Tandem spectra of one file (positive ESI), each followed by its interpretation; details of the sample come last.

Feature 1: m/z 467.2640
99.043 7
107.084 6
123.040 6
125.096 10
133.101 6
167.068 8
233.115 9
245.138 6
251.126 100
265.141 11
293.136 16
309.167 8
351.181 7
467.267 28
Unassigned. Elutes at 217 s.

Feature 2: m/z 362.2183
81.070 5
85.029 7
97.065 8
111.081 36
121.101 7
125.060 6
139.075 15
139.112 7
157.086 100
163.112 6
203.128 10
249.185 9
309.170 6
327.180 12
Likely formula C17H28O7 ([M+NH4]+, ion C17H32NO7+). Estimated probability 0.97. Elutes at 217 s.
Possible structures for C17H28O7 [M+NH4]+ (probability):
  Monic acid A, CC(=CC(=O)O)CC1OCC(CC2OC2C(C)C(C)O)C(O)C1O: 0.28
  something else: 0.72
Fragment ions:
  m/z 327.180 C17H27O6+ loss of H2O + NH3
  m/z 309.170 C17H25O5+ loss of 2 H2O + NH3
  m/z 249.185 C16H25O2+
  m/z 203.128 C10H19O4+
  m/z 163.112 C11H15O+
  m/z 157.086 C8H13O3+
  m/z 139.112 C9H15O+
  m/z 139.075 C8H11O2+
  m/z 125.060 C7H9O2+
  m/z 111.081 C7H11O+
  m/z 97.065 C6H9O+
  m/z 85.029 C4H5O2+
  m/z 81.070 C6H9+

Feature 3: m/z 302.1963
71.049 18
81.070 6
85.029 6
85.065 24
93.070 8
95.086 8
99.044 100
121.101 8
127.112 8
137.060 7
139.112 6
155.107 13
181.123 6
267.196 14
Likely formula C15H24O5 ([M+NH4]+, ion C15H28NO5+). Estimated probability 0.97. Elutes at 219 s.
Fragment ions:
  m/z 181.123 C11H17O2+
  m/z 155.107 C9H15O2+
  m/z 139.112 C9H15O+
  m/z 137.060 C8H9O2+
  m/z 127.112 C8H15O+
  m/z 99.044 C5H7O2+
  m/z 95.086 C7H11+
  m/z 93.070 C7H9+
  m/z 85.065 C5H9O+
  m/z 85.029 C4H5O2+
  m/z 81.070 C6H9+
  m/z 71.049 C4H7O+

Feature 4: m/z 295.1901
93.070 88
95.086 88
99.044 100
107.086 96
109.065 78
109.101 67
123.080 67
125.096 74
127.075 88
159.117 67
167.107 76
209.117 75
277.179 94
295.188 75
Unassigned. Elutes at 219 s.

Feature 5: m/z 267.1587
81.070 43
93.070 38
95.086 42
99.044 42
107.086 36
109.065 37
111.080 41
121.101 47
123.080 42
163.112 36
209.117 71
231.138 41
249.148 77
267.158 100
Not annotated. Elutes at 221 s.

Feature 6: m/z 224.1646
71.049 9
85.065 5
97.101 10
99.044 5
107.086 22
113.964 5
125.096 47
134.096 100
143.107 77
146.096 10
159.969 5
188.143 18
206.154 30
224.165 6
Ion formula C13H22NO2+; adduct and structure open. Estimated probability 1.00. Elutes at 221 s.
Fragment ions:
  m/z 224.165 precursor
  m/z 206.154 C13H20NO+ loss of H2O
  m/z 188.143 C13H18N+ loss of 2 H2O
  m/z 146.096 C10H12N+ loss of C3H10O2
  m/z 143.107 C8H15O2+ loss of C5H7N
  m/z 134.096 C9H12N+ loss of C4H10O2
  m/z 107.086 C8H11+
  m/z 99.044 C5H7O2+
  m/z 97.101 C7H13+
  m/z 85.065 C5H9O+
  m/z 71.049 C4H7O+

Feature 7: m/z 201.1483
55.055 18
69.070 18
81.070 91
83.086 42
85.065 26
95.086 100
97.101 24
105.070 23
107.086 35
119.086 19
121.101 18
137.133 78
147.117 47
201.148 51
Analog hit: FA 12:2;O2 | [M+H]+ | delta -27.9949 | -CO. Likely C11H20O3, observed as [M+H]+. The formula is firmer than the structure. Elutes at 222 s.
Fragment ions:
  m/z 201.148 precursor
  m/z 147.117 C11H15+ loss of 3 H2O
  m/z 137.133 C10H17+ loss of CH2O2 + H2O
  m/z 119.086 C9H11+ loss of C2H10O3
  m/z 107.086 C8H11+ loss of C3H10O3
  m/z 105.070 C8H9+ loss of C3H12O3
  m/z 95.086 C7H11+
  m/z 85.065 C5H9O+
  m/z 83.086 C6H11+
  m/z 81.070 C6H9+
  m/z 69.070 C5H9+
  m/z 55.055 C4H7+

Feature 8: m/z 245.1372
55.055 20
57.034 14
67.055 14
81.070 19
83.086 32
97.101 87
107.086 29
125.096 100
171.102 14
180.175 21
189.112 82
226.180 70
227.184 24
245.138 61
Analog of Diethyl 2-methyl-3-oxosuccinate (CCOC(=O)C(=O)C(C)C(=O)OCC); mass difference +42.0470, +C3H6. So [M+H]+ of C12H20O5. The scaffold is a hypothesis. Elutes at 223 s.
Fragment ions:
  m/z 245.138 precursor
  m/z 189.112 C9H17O4+ loss of C3H4O
  m/z 171.102 C9H15O3+ loss of C3H6O2
  m/z 107.086 C8H11+
  m/z 97.101 C7H13+
  m/z 83.086 C6H11+
  m/z 81.070 C6H9+
  m/z 67.055 C5H7+
  m/z 57.034 C3H5O+
  m/z 55.055 C4H7+

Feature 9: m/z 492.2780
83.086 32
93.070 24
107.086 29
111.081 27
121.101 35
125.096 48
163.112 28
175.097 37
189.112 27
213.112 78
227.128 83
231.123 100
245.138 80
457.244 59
Likely formula C23H38O10 ([M+NH4]+, ion C23H42NO10+). Estimated probability 0.93. Elutes at 224 s.
Fragment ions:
  m/z 457.244 C23H37O9+ loss of H2O + NH3
  m/z 245.138 C12H21O5+
  m/z 231.123 C11H19O5+
  m/z 227.128 C12H19O4+
  m/z 213.112 C11H17O4+
  m/z 189.112 C9H17O4+
  m/z 175.097 C8H15O4+
  m/z 163.112 C11H15O+
  m/z 111.081 C7H11O+
  m/z 107.086 C8H11+
  m/z 93.070 C7H9+
  m/z 83.086 C6H11+

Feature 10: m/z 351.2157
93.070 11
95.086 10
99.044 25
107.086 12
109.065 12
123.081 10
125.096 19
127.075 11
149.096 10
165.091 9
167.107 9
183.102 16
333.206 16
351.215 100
Ion formula C20H31O5+; adduct and structure open. Estimated probability 1.00. Elutes at 225 s.
Fragment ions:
  m/z 351.215 precursor
  m/z 333.206 C20H29O4+ loss of H2O
  m/z 183.102 C10H15O3+
  m/z 167.107 C10H15O2+
  m/z 165.091 C10H13O2+
  m/z 149.096 C10H13O+
  m/z 127.075 C7H11O2+
  m/z 109.065 C7H9O+
  m/z 107.086 C8H11+
  m/z 99.044 C5H7O2+
  m/z 95.086 C7H11+
  m/z 93.070 C7H9+

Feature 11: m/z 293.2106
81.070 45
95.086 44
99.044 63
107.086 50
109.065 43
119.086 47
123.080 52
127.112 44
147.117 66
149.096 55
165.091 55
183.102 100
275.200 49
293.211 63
Ion formula C18H29O3+; adduct and structure open. Estimated probability 1.00. Elutes at 225 s.
Fragment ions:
  m/z 293.211 precursor
  m/z 275.200 C18H27O2+ loss of H2O
  m/z 183.102 C10H15O3+
  m/z 165.091 C10H13O2+
  m/z 149.096 C10H13O+
  m/z 147.117 C11H15+
  m/z 127.112 C8H15O+
  m/z 119.086 C9H11+
  m/z 109.065 C7H9O+
  m/z 107.086 C8H11+
  m/z 99.044 C5H7O2+
  m/z 95.086 C7H11+
  m/z 81.070 C6H9+

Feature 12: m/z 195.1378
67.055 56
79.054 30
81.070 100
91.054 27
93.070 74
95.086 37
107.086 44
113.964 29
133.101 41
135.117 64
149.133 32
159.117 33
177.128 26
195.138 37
Ion formula C12H19O2+; adduct and structure open. Estimated probability 1.00. Elutes at 225 s.
Fragment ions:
  m/z 195.138 precursor
  m/z 177.128 C12H17O+ loss of H2O
  m/z 159.117 C12H15+ loss of 2 H2O
  m/z 149.133 C11H17+ loss of CH2O2
  m/z 135.117 C10H15+ loss of C2H4O2
  m/z 107.086 C8H11+ loss of C4H8O2
  m/z 95.086 C7H11+
  m/z 93.070 C7H9+
  m/z 91.054 C7H7+
  m/z 81.070 C6H9+
  m/z 79.054 C6H7+
  m/z 67.055 C5H7+

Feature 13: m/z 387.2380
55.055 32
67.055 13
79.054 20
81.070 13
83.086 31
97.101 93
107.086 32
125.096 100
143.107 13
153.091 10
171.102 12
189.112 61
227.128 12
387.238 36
Ion formula C20H35O7+; adduct and structure open. Estimated probability 1.00. Elutes at 226 s.
Fragment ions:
  m/z 387.238 precursor
  m/z 227.128 C12H19O4+
  m/z 189.112 C9H17O4+
  m/z 171.102 C9H15O3+
  m/z 153.091 C9H13O2+
  m/z 143.107 C8H15O2+
  m/z 107.086 C8H11+
  m/z 97.101 C7H13+
  m/z 83.086 C6H11+
  m/z 81.070 C6H9+
  m/z 79.054 C6H7+
  m/z 67.055 C5H7+
  m/z 55.055 C4H7+

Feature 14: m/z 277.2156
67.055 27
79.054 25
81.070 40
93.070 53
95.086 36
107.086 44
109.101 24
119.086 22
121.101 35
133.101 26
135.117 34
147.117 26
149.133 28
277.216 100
Ion formula C18H29O2+; adduct and structure open. Estimated probability 1.00. Elutes at 227 s.
Fragment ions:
  m/z 277.216 precursor
  m/z 149.133 C11H17+
  m/z 147.117 C11H15+
  m/z 135.117 C10H15+
  m/z 119.086 C9H11+
  m/z 109.101 C8H13+
  m/z 107.086 C8H11+
  m/z 95.086 C7H11+
  m/z 93.070 C7H9+
  m/z 81.070 C6H9+
  m/z 79.054 C6H7+
  m/z 67.055 C5H7+

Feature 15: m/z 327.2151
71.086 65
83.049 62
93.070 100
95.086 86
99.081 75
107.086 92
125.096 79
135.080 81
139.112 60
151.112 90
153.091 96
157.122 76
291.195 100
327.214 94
Unknown. Elutes at 228 s.

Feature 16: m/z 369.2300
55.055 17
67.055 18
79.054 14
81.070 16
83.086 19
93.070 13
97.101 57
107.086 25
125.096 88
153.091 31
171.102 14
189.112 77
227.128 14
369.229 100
Ion formula C20H33O6+; adduct and structure open. Estimated probability 1.00. Elutes at 228 s.
Fragment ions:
  m/z 369.229 precursor
  m/z 227.128 C12H19O4+
  m/z 189.112 C9H17O4+
  m/z 171.102 C9H15O3+
  m/z 153.091 C9H13O2+
  m/z 107.086 C8H11+
  m/z 97.101 C7H13+
  m/z 93.070 C7H9+
  m/z 83.086 C6H11+
  m/z 81.070 C6H9+
  m/z 79.054 C6H7+
  m/z 67.055 C5H7+
  m/z 55.055 C4H7+

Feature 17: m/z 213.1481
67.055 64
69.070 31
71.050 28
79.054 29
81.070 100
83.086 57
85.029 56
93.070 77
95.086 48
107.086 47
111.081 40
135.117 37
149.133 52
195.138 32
Ion formula C12H21O3+; adduct and structure open. Estimated probability 1.00. Elutes at 228 s.
Fragment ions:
  m/z 195.138 C12H19O2+ loss of H2O
  m/z 149.133 C11H17+ loss of CH2O2 + H2O
  m/z 135.117 C10H15+ loss of C2H6O3
  m/z 111.081 C7H11O+
  m/z 107.086 C8H11+
  m/z 95.086 C7H11+
  m/z 93.070 C7H9+
  m/z 85.029 C4H5O2+
  m/z 83.086 C6H11+
  m/z 81.070 C6H9+
  m/z 79.054 C6H7+
  m/z 71.050 C4H7O+
  m/z 69.070 C5H9+
  m/z 67.055 C5H7+

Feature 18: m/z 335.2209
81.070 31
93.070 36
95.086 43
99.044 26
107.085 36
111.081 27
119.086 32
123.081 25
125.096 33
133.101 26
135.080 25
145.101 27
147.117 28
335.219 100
No confident match or formula. Elutes at 229 s.

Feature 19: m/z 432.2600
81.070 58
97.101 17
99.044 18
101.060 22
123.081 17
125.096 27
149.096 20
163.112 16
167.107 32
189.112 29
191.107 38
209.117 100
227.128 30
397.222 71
Likely formula C21H34O8 ([M+NH4]+, ion C21H38NO8+). Estimated probability 0.99. Elutes at 230 s.
Fragment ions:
  m/z 397.222 C21H33O7+ loss of H2O + NH3
  m/z 227.128 C12H19O4+
  m/z 209.117 C12H17O3+
  m/z 191.107 C12H15O2+
  m/z 189.112 C9H17O4+
  m/z 167.107 C10H15O2+
  m/z 163.112 C11H15O+
  m/z 149.096 C10H13O+
  m/z 101.060 C5H9O2+
  m/z 99.044 C5H7O2+
  m/z 97.101 C7H13+
  m/z 81.070 C6H9+

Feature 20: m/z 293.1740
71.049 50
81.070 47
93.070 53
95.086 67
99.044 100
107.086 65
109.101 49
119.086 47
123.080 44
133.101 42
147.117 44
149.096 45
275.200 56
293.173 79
Ion formula C17H25O4+; adduct and structure open. Estimated probability 0.99. Elutes at 231 s.
Fragment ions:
  m/z 293.173 precursor
  m/z 149.096 C10H13O+
  m/z 147.117 C11H15+
  m/z 119.086 C9H11+
  m/z 109.101 C8H13+
  m/z 107.086 C8H11+
  m/z 99.044 C5H7O2+
  m/z 95.086 C7H11+
  m/z 93.070 C7H9+
  m/z 81.070 C6H9+
  m/z 71.049 C4H7O+

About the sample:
Species: Homo sapiens
Acquired on: Q Exactive
Preparation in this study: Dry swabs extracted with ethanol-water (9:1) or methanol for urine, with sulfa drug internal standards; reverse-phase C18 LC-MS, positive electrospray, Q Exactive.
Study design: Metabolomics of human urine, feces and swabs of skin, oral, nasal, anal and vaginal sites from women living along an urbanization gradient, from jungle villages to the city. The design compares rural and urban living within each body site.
Sample metadata: extract: ethanol-water (9:1); clinical group: healthy; material: vagina; method: C18 positive ESI, Q Exactive
Title: Amerindians UrbanizationGradient
Keywords: feces, urine, skin, urban
